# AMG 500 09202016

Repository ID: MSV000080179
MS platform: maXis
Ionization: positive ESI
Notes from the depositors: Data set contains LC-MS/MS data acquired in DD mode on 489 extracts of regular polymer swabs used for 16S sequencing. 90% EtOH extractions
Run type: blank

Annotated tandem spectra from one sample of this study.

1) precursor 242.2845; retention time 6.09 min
ion at 242.284, 999 precursor
ion at 85.101, 123 C6H13+
ion at 205.084, 19
ion at 83.084, 15 C6H11+
Call: The ion is C16H36N+. Class: Organonitrogen compounds. (p = 1.00)

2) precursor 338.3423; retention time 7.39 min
ion at 338.342, 999 precursor
ion at 321.317, 325 C22H41O+ (loss of NH3)
ion at 303.303, 153 C22H39+ (loss of H2O + NH3)
ion at 109.101, 129 C8H13+
ion at 135.114, 108
ion at 83.086, 100 C6H11+
ion at 114.090, 94 C6H12NO+
ion at 97.101, 90 C7H13+
ion at 111.115, 72
ion at 212.203, 71
ion at 95.085, 70 C7H11+
ion at 125.096, 67 C8H13O+
ion at 149.132, 66 C11H17+
ion at 85.101, 61 C6H13+
ion at 170.155, 60
ion at 84.089, 60
ion at 107.085, 45 C8H11+
ion at 226.213, 43
ion at 121.099, 42
ion at 100.076, 41 C5H10NO+
ion at 142.123, 41 C8H16NO+
ion at 304.310, 38
ion at 139.113, 37
ion at 137.128, 36
ion at 97.063, 34
ion at 255.257, 33
ion at 191.176, 32
ion at 322.315, 32
ion at 177.161, 31
ion at 93.069, 29
ion at 240.234, 29
ion at 81.070, 28 C6H9+
ion at 99.136, 28
ion at 79.054, 28 C6H7+
ion at 153.127, 28 C10H17O+
ion at 128.092, 27
Call: Ion C22H44NO+, likely [M+H]+ of C22H43NO; structure open. Class: Fatty Acyls. (p = 0.95)

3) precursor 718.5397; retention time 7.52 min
ion at 577.519, 999 C37H69O4+
ion at 578.522, 351
ion at 579.536, 130 C37H71O4+
ion at 83.086, 129 C6H11+
ion at 184.075, 81 C12H10NO+
ion at 109.104, 79
ion at 718.539, 71 precursor
ion at 575.513, 66 C34H72O4P+
ion at 111.116, 63
ion at 95.086, 60 C7H11+
ion at 310.290, 59
ion at 309.286, 48
ion at 282.278, 46 C18H36NO+
ion at 308.290, 45
ion at 146.116, 45
ion at 454.285, 40
ion at 158.089, 39
ion at 576.523, 39
ion at 85.103, 38
ion at 121.063, 37
ion at 417.367, 37
ion at 327.860, 36
ion at 577.395, 34
ion at 204.129, 31
ion at 494.973, 31
ion at 149.135, 29
ion at 624.391, 29
ion at 158.932, 28
ion at 166.082, 28
ion at 184.937, 28
ion at 240.241, 28
ion at 607.385, 28
ion at 87.042, 27
ion at 135.115, 27
ion at 404.187, 27
ion at 573.847, 27
Call: The ion is C39H77NO8P+. Class: Glycerophospholipids. (p = 0.98)

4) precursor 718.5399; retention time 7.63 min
ion at 577.521, 999 C37H69O4+
ion at 578.529, 133 C33H73NO4P+
ion at 282.278, 119 C18H36NO+
ion at 308.302, 95
ion at 109.100, 64 C8H13+
ion at 579.527, 57
ion at 123.117, 55 C9H15+
ion at 575.504, 52 C37H67O4+
ion at 173.030, 41
ion at 313.273, 41 C19H37O3+
ion at 191.148, 40
ion at 310.302, 40
ion at 81.072, 39
ion at 123.083, 39
ion at 168.105, 38
ion at 184.073, 37
ion at 715.479, 37
ion at 83.085, 33
ion at 97.100, 33
ion at 283.262, 33
ion at 551.261, 33
ion at 577.719, 33
ion at 267.160, 32
ion at 437.283, 32
ion at 578.814, 32
ion at 314.273, 29
ion at 335.898, 29
ion at 358.264, 29
ion at 307.287, 28
ion at 562.546, 28
ion at 199.139, 27
ion at 223.144, 27
ion at 136.117, 26
ion at 289.136, 26
ion at 670.099, 26
ion at 98.982, 25
Call: Fragments are those of a phosphatidylethanolamine. Mass fits PE 34:1, C39H76NO8P, as [M+H]+. Sum composition; the individual chains are not resolved.
